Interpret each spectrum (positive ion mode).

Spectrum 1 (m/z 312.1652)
75.044 ... 19% C3H7O2+
85.029 ... 9% C4H5O2+
87.044 ... 20% C4H7O2+
93.034 ... 36% C6H5O+
95.049 ... 9% C6H7O+
99.044 ... 10% C5H7O2+
101.060 ... 7% C5H9O2+
109.065 ... 11% C7H9O+
111.044 ... 31% C6H7O2+
121.029 ... 32% C7H5O2+
125.060 ... 20% C7H9O2+
127.039 ... 37% C6H7O3+
135.044 ... 12% C8H7O2+
138.091 ... 13%
139.039 ... 89% C7H7O3+
143.070 ... 16% C7H11O3+
149.024 ... 11% C8H5O3+
151.039 ... 12% C8H7O3+
153.055 ... 61% C8H9O3+
155.034 ... 8% C7H7O4+
157.050 ... 11% C7H9O4+
167.070 ... 14% C9H11O3+
169.050 ... 24% C8H9O4+
171.065 ... 66% C8H11O4+
181.050 ... 44% C9H9O4+
183.065 ... 11% C9H11O4+
195.065 ... 38% C10H11O4+
199.060 ... 12% C9H11O5+
213.076 ... 100% C10H13O5+ loss of C2H13NO3
227.092 ... 29% C11H15O5+ loss of CH11NO3
231.087 ... 86% C10H15O6+ loss of C2H11NO2
245.102 ... 75% C11H17O6+ loss of CH9NO2
263.113 ... 18% C11H19O7+ loss of CH7NO
294.098 ... 13%
294.135 ... 13%
295.130 ... 10%
Assignment: C12H26NO8+; most likely C12H22O8 as [M+NH4]+. No structure assigned. RT = 3.1 min

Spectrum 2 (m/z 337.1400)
81.034 ... 5% C5H5O+
83.049 ... 5% C5H7O+
84.081 ... 5% C5H10N+
95.049 ... 5% C6H7O+
99.044 ... 5% C5H7O2+
101.060 ... 5% C5H9O2+
107.049 ... 6% C7H7O+
111.044 ... 10% C6H7O2+
121.029 ... 15% C7H5O2+
122.060 ... 6% C7H8NO+
124.076 ... 6% C7H10NO+
125.060 ... 5% C7H9O2+
135.044 ... 5% C8H7O2+
136.076 ... 5% C8H10NO+
138.091 ... 5% C8H12NO+
153.055 ... 5% C8H9O3+
155.035 ... 8% C7H7O4+
157.101 ... 6% C12H13+
163.039 ... 8% C9H7O3+
165.055 ... 5% C9H9O3+
177.055 ... 5% C10H9O3+
259.106 ... 6% C11H17NO6+•
263.103 ... 5% C13H15N2O4+ loss of C3H6O2
273.120 ... 8%
275.138 ... 6%
277.118 ... 9% C14H17N2O4+ loss of C2H4O2
287.102 ... 6% C15H15N2O4+ loss of CH6O2
287.139 ... 7%
291.134 ... 12% C15H19N2O4+ loss of CH2O2
301.116 ... 9%
305.113 ... 22% C15H17N2O5+ loss of CH4O
305.149 ... 16%
319.128 ... 34% C16H19N2O5+ loss of H2O
319.165 ... 13%
320.114 ... 10% C16H18NO6+ loss of NH3
337.139 ... 100% C16H21N2O6+ (precursor)
Assignment: Tentative composition C16H21N2O6+. RT = 3.2 min

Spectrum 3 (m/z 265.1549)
81.070 ... 1%
84.081 ... 1%
86.096 ... 1%
101.060 ... 1%
102.092 ... 1%
109.065 ... 1%
119.085 ... 1%
123.117 ... 1%
124.076 ... 1%
131.071 ... 1%
131.086 ... 1%
137.060 ... 2%
142.087 ... 1%
145.101 ... 1%
146.118 ... 1%
161.096 ... 1%
162.091 ... 1%
177.103 ... 1%
178.110 ... 1%
179.118 ... 1%
202.123 ... 1%
203.155 ... 1%
204.102 ... 1%
205.100 ... 2%
206.118 ... 1%
219.150 ... 17% C13H19N2O+ loss of CH2O2
220.097 ... 2%
221.129 ... 1%
229.136 ... 1%
233.096 ... 1%
233.130 ... 2% C13H17N2O2+ loss of CH4O
247.113 ... 4%
247.144 ... 59% C14H19N2O2+ loss of H2O
248.093 ... 1%
248.128 ... 2%
265.156 ... 100% C14H21N2O3+ (precursor)
Assignment: The ion is C14H21N2O3+. RT = 3.1 min

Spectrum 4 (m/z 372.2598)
87.044 ... 3%
89.060 ... 100% C4H9O2+
107.070 ... 2%
131.071 ... 1%
133.086 ... 93% C6H13O3+
151.097 ... 1%
177.112 ... 27% C8H17O4+
195.123 ... 3%
221.139 ... 5%
239.149 ... 6% C10H23O6+
283.175 ... 6% C12H27O7+ loss of C4H11NO
291.123 ... 1%
319.118 ... 1%
327.202 ... 75% C14H31O8+ loss of C2H7N
337.092 ... 1%
337.129 ... 2%
355.141 ... 1%
372.261 ... 8% C16H38NO8+ (precursor)
Assignment: C16H38NO8+; most likely C16H34O8 as [M+NH4]+. No structure assigned. Likely class: Organooxygen compounds. RT = 3.3 min.
Candidates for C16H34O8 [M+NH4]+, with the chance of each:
  0.20 CCOCCOCCOCCOCCOCCOCCOCCO
  0.80 not listed

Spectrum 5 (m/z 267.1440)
87.044 ... 3%
89.060 ... 21% C4H9O2+
103.039 ... 2%
117.055 ... 100% C5H9O3+
121.086 ... 2%
131.070 ... 2%
133.086 ... 12% C6H13O3+
161.081 ... 3%
207.122 ... 1%
231.151 ... 2%
249.126 ... 2%
249.160 ... 1%
250.107 ... 1%
Assignment: C11H23O7+; most likely C11H22O7 as [M+H]+. No structure assigned. Likely class: Carboxylic acids and derivatives. RT = 3.3 min.
Candidates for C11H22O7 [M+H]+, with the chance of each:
  0.37 COC(=O)COCCOCCOCCOCCO
  0.63 not listed

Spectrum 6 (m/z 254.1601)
87.044 ... 20% C4H7O2+
89.060 ... 12% C4H9O2+
99.044 ... 100% C5H7O2+
117.055 ... 7% C5H9O3+
131.071 ... 10% C6H11O3+
133.086 ... 7% C6H13O3+
137.060 ... 3%
159.065 ... 1%
161.081 ... 2%
180.066 ... 2%
205.108 ... 23% C9H17O5+ loss of CH7NO
237.134 ... 20% C10H21O6+ loss of NH3
Assignment: The ion is C10H24NO6+. RT = 3.4 min

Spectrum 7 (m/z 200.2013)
79.055 ... 2% C6H7+
81.070 ... 32% C6H9+
85.101 ... 7% C6H13+
98.060 ... 1%
98.097 ... 1%
99.081 ... 2% C6H11O+
102.128 ... 24% C6H16N+ loss of C6H10O
112.076 ... 1%
112.112 ... 10% C7H14N+ loss of C5H12O
116.107 ... 5% C6H14NO+ loss of C6H12
123.081 ... 1%
126.055 ... 2%
126.128 ... 1%
128.951 ... 1%
140.071 ... 2%
140.107 ... 1%
141.115 ... 1%
146.962 ... 1%
151.076 ... 1%
158.082 ... 1%
164.143 ... 1%
168.066 ... 1%
182.118 ... 1%
182.154 ... 1%
200.201 ... 100% C12H26NO+ (precursor)
Assignment: The ion is C12H26NO+. RT = 3.2 min

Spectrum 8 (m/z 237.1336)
87.044 ... 23% C4H7O2+
88.022 ... 3%
89.060 ... 12% C4H9O2+
99.044 ... 100% C5H7O2+
117.055 ... 6% C5H9O3+
131.070 ... 6% C6H11O3+
133.086 ... 4% C6H13O3+
161.081 ... 1%
205.108 ... 6% C9H17O5+ loss of CH4O
220.047 ... 2%
Assignment: The ion is C10H21O6+. Likely class: Carboxylic acids and derivatives. RT = 3.3 min

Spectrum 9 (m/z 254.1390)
87.044 ... 21% C4H7O2+
89.060 ... 13% C4H9O2+
99.044 ... 100% C5H7O2+
117.055 ... 7% C5H9O3+
121.065 ... 5% C8H9O+
131.070 ... 11% C6H11O3+
133.086 ... 7% C6H13O3+
137.060 ... 2%
152.071 ... 1%
159.066 ... 1%
161.081 ... 2%
180.065 ... 2%
187.061 ... 1%
204.102 ... 1%
205.107 ... 22%
207.123 ... 1%
222.079 ... 1%
222.113 ... 8% C12H16NO3+ loss of CH4O
236.128 ... 1%
237.134 ... 21%
254.138 ... 3% C13H20NO4+ (precursor)
Assignment: The ion is C13H20NO4+. RT = 3.3 min

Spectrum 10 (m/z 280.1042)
113.023 ... 12% C5H5O3+
136.062 ... 35% C5H6N5+
145.050 ... 2%
147.092 ... 7% C9H11N2+
148.095 ... 11%
160.062 ... 4% C7H6N5+
178.072 ... 2%
188.057 ... 100% C8H6N5O+ loss of C3H8O3
206.067 ... 15% C8H8N5O2+ loss of C3H6O2
216.052 ... 2%
220.083 ... 42% C9H10N5O2+ loss of C2H4O2
230.082 ... 1%
234.111 ... 1%
248.077 ... 13% C10H10N5O3+ loss of CH4O
262.107 ... 3%
262.148 ... 1%
280.104 ... 88% C11H14N5O4+ (precursor)
Assignment: C11H14N5O4+; most likely C11H13N5O4 as [M+H]+. No structure assigned. Likely class: Carboxylic acids and derivatives. RT = 3.2 min.
Candidates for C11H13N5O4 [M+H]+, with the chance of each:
  0.17 COC(=O)CC(Nc1ncnc2nc[nH]c12)C(=O)OC (in silico)
  0.83 not listed

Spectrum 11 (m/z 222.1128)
91.054 ... 1%
105.070 ... 2%
115.076 ... 2%
120.081 ... 2%
121.065 ... 96% C8H9O+
122.096 ... 1%
123.117 ... 4% C9H15+ loss of C3HNO3
131.073 ... 2%
135.081 ... 1%
147.068 ... 2%
147.081 ... 2%
148.076 ... 3%
148.113 ... 3%
149.060 ... 2%
149.084 ... 2%
150.092 ... 7% C9H12NO+ loss of C3H4O2
152.071 ... 2%
159.081 ... 2%
160.077 ... 3%
161.084 ... 3%
162.055 ... 4% C9H8NO2+ loss of C3H8O
162.091 ... 18% C10H12NO+ loss of C2H4O2
163.075 ... 4% C10H11O2+ loss of C2H5NO
166.086 ... 2%
174.092 ... 4%
175.075 ... 3%
176.107 ... 6% C11H14NO+ loss of CH2O2
180.021 ... 1%
186.092 ... 4% C12H12NO+ loss of 2 H2O
190.086 ... 8% C11H12NO2+ loss of CH4O
190.122 ... 4%
204.067 ... 2%
204.102 ... 24% C12H14NO2+ loss of H2O
204.139 ... 8%
205.026 ... 1%
222.113 ... 100% C12H16NO3+ (precursor)
Assignment: The ion is C12H16NO3+. RT = 3.2 min

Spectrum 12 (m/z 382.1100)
84.045 ... 32% C4H6NO+
86.097 ... 4%
90.055 ... 6% C3H8NO2+
92.017 ... 12% C2H6NOS+
111.044 ... 6% C6H7O2+
112.040 ... 32% C5H6NO2+
116.071 ... 5% C5H10NO2+
122.010 ... 70%
126.055 ... 3%
144.066 ... 100% C6H10NO3+
145.061 ... 7% C5H9N2O3+
169.098 ... 3%
191.049 ... 86% C6H11N2O3S+
213.089 ... 4%
222.026 ... 38% C7H12NO3S2+
239.053 ... 45% C7H15N2O3S2+
257.060 ... 5% C10H13N2O4S+
286.108 ... 3%
290.104 ... 4%
293.063 ... 25% C10H17N2O4S2+ loss of C3H7NO2
304.121 ... 4% C13H22NO5S+ loss of H2N2OS
318.100 ... 4%
318.136 ... 4%
319.124 ... 3%
322.131 ... 4%
329.104 ... 4%
332.117 ... 3%
336.112 ... 3%
336.147 ... 4%
346.132 ... 4%
347.117 ... 9%
350.127 ... 6%
364.103 ... 6%
364.142 ... 15%
364.178 ... 4%
365.126 ... 12%
Assignment: C13H24N3O6S2+; most likely C13H23N3O6S2 as [M+H]+. No structure assigned. Likely class: Carboxylic acids and derivatives. RT = 3.3 min

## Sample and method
Source given for the study: environmental samples
Acquired on: Q Exactive
Study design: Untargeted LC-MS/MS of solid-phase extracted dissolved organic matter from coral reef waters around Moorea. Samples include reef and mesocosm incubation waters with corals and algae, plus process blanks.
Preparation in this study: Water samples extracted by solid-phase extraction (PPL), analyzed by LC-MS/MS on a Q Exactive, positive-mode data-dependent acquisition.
Setting: coral reef, Moorea
Extract: solid-phase extraction (PPL)
Material: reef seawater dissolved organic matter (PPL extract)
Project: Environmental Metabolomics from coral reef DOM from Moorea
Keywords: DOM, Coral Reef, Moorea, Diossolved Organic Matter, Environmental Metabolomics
